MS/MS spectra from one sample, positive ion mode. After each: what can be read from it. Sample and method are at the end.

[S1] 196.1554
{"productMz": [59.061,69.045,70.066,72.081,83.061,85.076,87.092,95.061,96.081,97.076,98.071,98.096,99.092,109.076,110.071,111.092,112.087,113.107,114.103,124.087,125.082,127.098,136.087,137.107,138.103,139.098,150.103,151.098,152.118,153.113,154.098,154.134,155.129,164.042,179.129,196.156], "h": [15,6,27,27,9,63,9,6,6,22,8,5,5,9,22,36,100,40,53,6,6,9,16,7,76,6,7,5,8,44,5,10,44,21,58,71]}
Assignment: Ion formula C9H18N5+; adduct and structure open. Observed at 6.9 min.
Peaks: 59.061 C2H7N2+; 69.045 C3H5N2+; 70.066 C4H8N+; 72.081 C4H10N+; 83.061 C4H7N2+; 85.076 C4H9N2+; 87.092 C4H11N2+; 95.061 C5H7N2+; 96.081 C6H10N+; 97.076 C5H9N2+ (loss of C4H9N3); 98.071 C4H8N3+ (loss of C5H10N2); 98.096 C6H12N+ (loss of C3H6N4); 99.092 C5H11N2+ (loss of C4H7N3); 109.076 C6H9N2+ (loss of C3H9N3); 110.071 C5H8N3+ (loss of C4H10N2); 111.092 C6H11N2+ (loss of C3H7N3); 112.087 C5H10N3+ (loss of C4H8N2); 113.107 C6H13N2+ (loss of C3H5N3); 114.103 C5H12N3+ (loss of C4H6N2); 124.087 C6H10N3+ (loss of C3H8N2); 125.082 C5H9N4+ (loss of C4H9N); 127.098 C5H11N4+ (loss of C4H7N); 136.087 C7H10N3+ (loss of C2H8N2); 137.107 C8H13N2+ (loss of CH5N3); 138.103 C7H12N3+ (loss of C2H6N2); 139.098 C6H11N4+ (loss of C3H7N); 150.103 C8H12N3+ (loss of CH6N2); 151.098 C7H11N4+ (loss of C2H7N); 152.118 C8H14N3+ (loss of CH4N2); 153.113 C7H13N4+ (loss of C2H5N); 154.134 C8H16N3+ (loss of CH2N2); 155.129 C7H15N4+ (loss of C2H3N); 179.129 C9H15N4+ (loss of NH3); 196.156 C9H18N5+ (precursor)

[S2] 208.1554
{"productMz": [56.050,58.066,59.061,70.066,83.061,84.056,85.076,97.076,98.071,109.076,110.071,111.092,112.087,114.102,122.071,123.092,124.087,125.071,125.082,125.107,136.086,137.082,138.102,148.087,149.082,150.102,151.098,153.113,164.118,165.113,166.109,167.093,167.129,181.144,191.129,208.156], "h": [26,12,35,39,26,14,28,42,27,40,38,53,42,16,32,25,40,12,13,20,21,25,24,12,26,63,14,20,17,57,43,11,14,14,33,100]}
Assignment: Ion formula C10H18N5+; adduct and structure open. Observed at 7.0 min.
Peaks: 56.050 C3H6N+; 58.066 C3H8N+; 59.061 C2H7N2+; 70.066 C4H8N+; 83.061 C4H7N2+; 84.056 C3H6N3+; 85.076 C4H9N2+; 97.076 C5H9N2+; 98.071 C4H8N3+; 109.076 C6H9N2+ (loss of C4H9N3); 110.071 C5H8N3+ (loss of C5H10N2); 111.092 C6H11N2+ (loss of C4H7N3); 112.087 C5H10N3+ (loss of C5H8N2); 114.102 C5H12N3+ (loss of C5H6N2); 122.071 C6H8N3+ (loss of C4H10N2); 123.092 C7H11N2+ (loss of C3H7N3); 124.087 C6H10N3+ (loss of C4H8N2); 125.082 C5H9N4+ (loss of C5H9N); 125.107 C7H13N2+ (loss of C3H5N3); 136.086 C7H10N3+ (loss of C3H8N2); 137.082 C6H9N4+ (loss of C4H9N); 138.102 C7H12N3+ (loss of C3H6N2); 148.087 C8H10N3+ (loss of C2H8N2); 149.082 C7H9N4+ (loss of C3H9N); 150.102 C8H12N3+ (loss of C2H6N2); 151.098 C7H11N4+ (loss of C3H7N); 153.113 C7H13N4+ (loss of C3H5N); 164.118 C9H14N3+ (loss of CH4N2); 165.113 C8H13N4+ (loss of C2H5N); 166.109 C7H12N5+ (loss of C3H6); 167.129 C8H15N4+ (loss of C2H3N); 181.144 C9H17N4+ (loss of HCN); 191.129 C10H15N4+ (loss of NH3); 208.156 C10H18N5+ (precursor)

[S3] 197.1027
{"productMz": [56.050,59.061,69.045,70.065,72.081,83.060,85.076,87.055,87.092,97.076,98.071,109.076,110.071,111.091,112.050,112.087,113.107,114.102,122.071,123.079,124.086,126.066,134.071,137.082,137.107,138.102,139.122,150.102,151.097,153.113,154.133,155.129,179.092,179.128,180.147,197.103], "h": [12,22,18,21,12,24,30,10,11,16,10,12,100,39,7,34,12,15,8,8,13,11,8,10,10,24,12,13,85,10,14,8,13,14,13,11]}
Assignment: Ion formula C8H13N4O2+; adduct and structure open. Observed at 7.3 min.
Peaks: 56.050 C3H6N+; 59.061 C2H7N2+; 69.045 C3H5N2+; 70.065 C4H8N+; 72.081 C4H10N+; 83.060 C4H7N2+; 85.076 C4H9N2+; 87.055 C3H7N2O+; 87.092 C4H11N2+; 97.076 C5H9N2+; 98.071 C4H8N3+ (loss of C4H5NO2); 109.076 C6H9N2+ (loss of C2H4N2O2); 110.071 C5H8N3+ (loss of C3H5NO2); 111.091 C6H11N2+ (loss of C2H2N2O2); 112.050 C4H6N3O+ (loss of C4H7NO); 112.087 C5H10N3+ (loss of C3H3NO2); 113.107 C6H13N2+ (loss of C2N2O2); 114.102 C5H12N3+ (loss of C3HNO2); 122.071 C6H8N3+ (loss of C2H5NO2); 124.086 C6H10N3+ (loss of C2H3NO2); 126.066 C5H8N3O+ (loss of C3H5NO); 134.071 C7H8N3+ (loss of CH5NO2); 137.082 C6H9N4+ (loss of C2H4O2); 138.102 C7H12N3+ (loss of CHNO2); 151.097 C7H11N4+ (loss of CH2O2); 153.113 C7H13N4+ (loss of CO2); 179.092 C8H11N4O+ (loss of H2O); 197.103 C8H13N4O2+ (precursor)

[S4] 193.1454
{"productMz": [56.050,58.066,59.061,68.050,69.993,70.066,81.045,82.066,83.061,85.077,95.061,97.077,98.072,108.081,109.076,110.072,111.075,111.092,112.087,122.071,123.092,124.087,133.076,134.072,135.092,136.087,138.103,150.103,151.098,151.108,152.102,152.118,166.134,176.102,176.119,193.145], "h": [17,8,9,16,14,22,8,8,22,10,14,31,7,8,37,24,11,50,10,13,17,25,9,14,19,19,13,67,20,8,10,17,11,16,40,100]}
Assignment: Ion formula probably C10H17N4+. Observed at 7.4 min.
Peaks: 56.050 C3H6N+; 58.066 C3H8N+; 59.061 C2H7N2+; 68.050 C4H6N+; 70.066 C4H8N+; 81.045 C4H5N2+; 82.066 C5H8N+; 83.061 C4H7N2+; 85.077 C4H9N2+; 95.061 C5H7N2+ (loss of C5H10N2); 97.077 C5H9N2+ (loss of C5H8N2); 98.072 C4H8N3+ (loss of C6H9N); 108.081 C7H10N+ (loss of C3H7N3); 109.076 C6H9N2+ (loss of C4H8N2); 110.072 C5H8N3+ (loss of C5H9N); 111.092 C6H11N2+ (loss of C4H6N2); 112.087 C5H10N3+ (loss of C5H7N); 122.071 C6H8N3+ (loss of C4H9N); 123.092 C7H11N2+ (loss of C3H6N2); 124.087 C6H10N3+ (loss of C4H7N); 133.076 C8H9N2+ (loss of C2H8N2); 134.072 C7H8N3+ (loss of C3H9N); 135.092 C8H11N2+ (loss of C2H6N2); 136.087 C7H10N3+ (loss of C3H7N); 138.103 C7H12N3+ (loss of C3H5N); 150.103 C8H12N3+ (loss of C2H5N); 151.098 C7H11N4+ (loss of C3H6); 152.118 C8H14N3+ (loss of C2H3N); 166.134 C9H16N3+ (loss of HCN); 176.119 C10H14N3+ (loss of NH3); 193.145 C10H17N4+ (precursor)

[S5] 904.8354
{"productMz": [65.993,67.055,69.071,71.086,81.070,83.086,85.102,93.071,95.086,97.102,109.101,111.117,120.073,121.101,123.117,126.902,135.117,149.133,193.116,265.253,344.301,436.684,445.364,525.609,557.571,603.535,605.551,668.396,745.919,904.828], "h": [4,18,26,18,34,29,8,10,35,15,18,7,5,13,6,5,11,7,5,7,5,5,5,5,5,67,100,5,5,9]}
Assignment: triacylglycerol; TG 54:2; C57H106O6; [M+NH4]+. Observed at 7.4 min.
Peaks: 67.055 C5H7+; 69.071 C5H9+; 71.086 C5H11+; 81.070 C6H9+; 83.086 C6H11+; 85.102 C6H13+; 93.071 C7H9+; 95.086 C7H11+; 97.102 C7H13+; 109.101 C8H13+; 111.117 C8H15+; 121.101 C9H13+; 123.117 C9H15+; 135.117 C10H15+; 149.133 C11H17+; 265.253 C18H33O+; 557.571 C39H73O+; 603.535 C39H71O4+; 605.551 C39H73O4+; 904.828 C57H110NO6+ (precursor)

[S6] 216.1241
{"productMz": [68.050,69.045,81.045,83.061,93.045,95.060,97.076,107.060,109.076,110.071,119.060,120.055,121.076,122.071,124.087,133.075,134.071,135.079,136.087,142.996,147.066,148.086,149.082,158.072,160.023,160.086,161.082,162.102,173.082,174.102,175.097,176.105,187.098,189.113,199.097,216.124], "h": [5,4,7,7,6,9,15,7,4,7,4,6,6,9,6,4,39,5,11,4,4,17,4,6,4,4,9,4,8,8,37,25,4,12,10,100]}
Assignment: Ion formula C11H14N5+; adduct and structure open. Observed at 7.9 min.
Peaks: 68.050 C4H6N+; 69.045 C3H5N2+; 81.045 C4H5N2+; 83.061 C4H7N2+; 93.045 C5H5N2+; 95.060 C5H7N2+; 97.076 C5H9N2+; 107.060 C6H7N2+; 109.076 C6H9N2+; 110.071 C5H8N3+; 119.060 C7H7N2+ (loss of C4H7N3); 120.055 C6H6N3+ (loss of C5H8N2); 121.076 C7H9N2+ (loss of C4H5N3); 122.071 C6H8N3+ (loss of C5H6N2); 124.087 C6H10N3+ (loss of C5H4N2); 133.075 C8H9N2+ (loss of C3H5N3); 134.071 C7H8N3+ (loss of C4H6N2); 136.087 C7H10N3+ (loss of C4H4N2); 147.066 C7H7N4+ (loss of C4H7N); 148.086 C8H10N3+ (loss of C3H4N2); 149.082 C7H9N4+ (loss of C4H5N); 158.072 C9H8N3+ (loss of C2H6N2); 160.086 C9H10N3+ (loss of C2H4N2); 161.082 C8H9N4+ (loss of C3H5N); 162.102 C9H12N3+ (loss of C2H2N2); 173.082 C9H9N4+ (loss of C2H5N); 174.102 C10H12N3+ (loss of CH2N2); 175.097 C9H11N4+ (loss of C2H3N); 187.098 C10H11N4+ (loss of CH3N); 189.113 C10H13N4+ (loss of HCN); 199.097 C11H11N4+ (loss of NH3); 216.124 C11H14N5+ (precursor)

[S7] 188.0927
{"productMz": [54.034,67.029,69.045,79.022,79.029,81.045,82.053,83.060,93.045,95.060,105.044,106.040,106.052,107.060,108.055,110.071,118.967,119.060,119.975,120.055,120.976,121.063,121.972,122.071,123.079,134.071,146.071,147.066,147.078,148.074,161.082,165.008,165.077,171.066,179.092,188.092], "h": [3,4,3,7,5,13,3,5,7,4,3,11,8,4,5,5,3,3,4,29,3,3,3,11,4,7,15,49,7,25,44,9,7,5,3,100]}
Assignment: Ion formula C9H10N5+; adduct and structure open. Observed at 8.0 min.
Peaks: 54.034 C3H4N+; 67.029 C3H3N2+; 69.045 C3H5N2+; 79.029 C4H3N2+; 81.045 C4H5N2+; 83.060 C4H7N2+; 93.045 C5H5N2+ (loss of C4H5N3); 95.060 C5H7N2+ (loss of C4H3N3); 105.044 C6H5N2+ (loss of C3H5N3); 106.040 C5H4N3+ (loss of C4H6N2); 107.060 C6H7N2+ (loss of C3H3N3); 108.055 C5H6N3+ (loss of C4H4N2); 110.071 C5H8N3+ (loss of C4H2N2); 119.060 C7H7N2+ (loss of C2H3N3); 120.055 C6H6N3+ (loss of C3H4N2); 122.071 C6H8N3+ (loss of C3H2N2); 134.071 C7H8N3+ (loss of C2H2N2); 146.071 C8H8N3+ (loss of CH2N2); 147.066 C7H7N4+ (loss of C2H3N); 161.082 C8H9N4+ (loss of HCN); 171.066 C9H7N4+ (loss of NH3); 188.092 C9H10N5+ (precursor)

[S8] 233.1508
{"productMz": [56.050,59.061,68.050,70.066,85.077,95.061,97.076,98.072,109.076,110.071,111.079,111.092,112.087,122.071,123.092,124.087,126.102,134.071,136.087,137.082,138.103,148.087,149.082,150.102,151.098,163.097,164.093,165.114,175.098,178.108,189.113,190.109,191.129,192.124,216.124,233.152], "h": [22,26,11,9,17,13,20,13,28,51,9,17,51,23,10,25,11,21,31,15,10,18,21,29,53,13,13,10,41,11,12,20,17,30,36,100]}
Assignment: Ion formula C11H17N6+; adduct and structure open. Another ion of the same compound would help confirm this. Observed at 8.1 min.
Peaks: 56.050 C3H6N+; 59.061 C2H7N2+; 68.050 C4H6N+; 70.066 C4H8N+; 85.077 C4H9N2+; 95.061 C5H7N2+; 97.076 C5H9N2+; 98.072 C4H8N3+; 109.076 C6H9N2+; 110.071 C5H8N3+; 111.092 C6H11N2+; 112.087 C5H10N3+; 122.071 C6H8N3+; 123.092 C7H11N2+; 124.087 C6H10N3+; 126.102 C6H12N3+; 134.071 C7H8N3+ (loss of C4H9N3); 136.087 C7H10N3+ (loss of C4H7N3); 137.082 C6H9N4+ (loss of C5H8N2); 138.103 C7H12N3+ (loss of C4H5N3); 148.087 C8H10N3+ (loss of C3H7N3); 149.082 C7H9N4+ (loss of C4H8N2); 150.102 C8H12N3+ (loss of C3H5N3); 151.098 C7H11N4+ (loss of C4H6N2); 163.097 C8H11N4+ (loss of C3H6N2); 164.093 C7H10N5+ (loss of C4H7N); 165.114 C8H13N4+ (loss of C3H4N2); 175.098 C9H11N4+ (loss of C2H6N2); 178.108 C8H12N5+ (loss of C3H5N); 189.113 C10H13N4+ (loss of CH4N2); 190.109 C9H12N5+ (loss of C2H5N); 191.129 C10H15N4+ (loss of CH2N2); 192.124 C9H14N5+ (loss of C2H3N); 216.124 C11H14N5+ (loss of NH3); 233.152 C11H17N6+ (precursor)

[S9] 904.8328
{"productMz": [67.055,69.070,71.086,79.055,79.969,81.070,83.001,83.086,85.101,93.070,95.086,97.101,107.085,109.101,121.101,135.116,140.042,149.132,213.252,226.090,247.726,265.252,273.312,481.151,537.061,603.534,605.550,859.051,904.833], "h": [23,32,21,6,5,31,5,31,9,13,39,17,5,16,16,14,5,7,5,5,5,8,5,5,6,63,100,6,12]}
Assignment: Level 3: TG 54:2 | C57H106O6 | [M+NH4]+. Observed at 8.2 min.
Peaks: 67.055 C5H7+; 69.070 C5H9+; 71.086 C5H11+; 79.055 C6H7+; 81.070 C6H9+; 83.086 C6H11+; 85.101 C6H13+; 93.070 C7H9+; 95.086 C7H11+; 97.101 C7H13+; 107.085 C8H11+; 109.101 C8H13+; 121.101 C9H13+; 135.116 C10H15+; 149.132 C11H17+; 265.252 C18H33O+; 603.534 C39H71O4+; 605.550 C39H73O4+; 904.833 C57H110NO6+ (precursor)

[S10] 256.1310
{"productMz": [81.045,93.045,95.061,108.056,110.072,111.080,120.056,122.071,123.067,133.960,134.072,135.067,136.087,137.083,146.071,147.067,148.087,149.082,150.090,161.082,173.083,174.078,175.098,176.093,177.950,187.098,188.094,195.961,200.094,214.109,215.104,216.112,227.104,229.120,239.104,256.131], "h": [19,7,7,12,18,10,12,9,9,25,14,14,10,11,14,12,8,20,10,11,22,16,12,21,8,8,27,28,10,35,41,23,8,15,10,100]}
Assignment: Ion formula C12H14N7+; adduct and structure open. Another ion of the same compound would help confirm this. Observed at 8.2 min.
Peaks: 81.045 C4H5N2+; 93.045 C5H5N2+; 95.061 C5H7N2+; 108.056 C5H6N3+; 110.072 C5H8N3+; 120.056 C6H6N3+; 122.071 C6H8N3+; 123.067 C5H7N4+; 134.072 C7H8N3+; 135.067 C6H7N4+; 136.087 C7H10N3+; 137.083 C6H9N4+; 146.071 C8H8N3+; 147.067 C7H7N4+; 148.087 C8H10N3+; 149.082 C7H9N4+; 161.082 C8H9N4+ (loss of C4H5N3); 173.083 C9H9N4+ (loss of C3H5N3); 174.078 C8H8N5+ (loss of C4H6N2); 175.098 C9H11N4+ (loss of C3H3N3); 176.093 C8H10N5+ (loss of C4H4N2); 187.098 C10H11N4+ (loss of C2H3N3); 188.094 C9H10N5+ (loss of C3H4N2); 200.094 C10H10N5+ (loss of C2H4N2); 214.109 C11H12N5+ (loss of CH2N2); 215.104 C10H11N6+ (loss of C2H3N); 227.104 C11H11N6+ (loss of CH3N); 229.120 C11H13N6+ (loss of HCN); 239.104 C12H11N6+ (loss of NH3); 256.131 C12H14N7+ (precursor)

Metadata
Acquired on: LTQ Orbitrap
Preparation in this study: Pure compounds analysed on an LTQ Orbitrap in positive ionisation mode.
Sample metadata: material: pure plant-derived natural compound; method: LTQ Orbitrap, positive mode; run type: standard
Title: MSMS-Chooser-[PF021361-STds]
Tags: Natural Products, Plant isolated compounds, Pure compounds
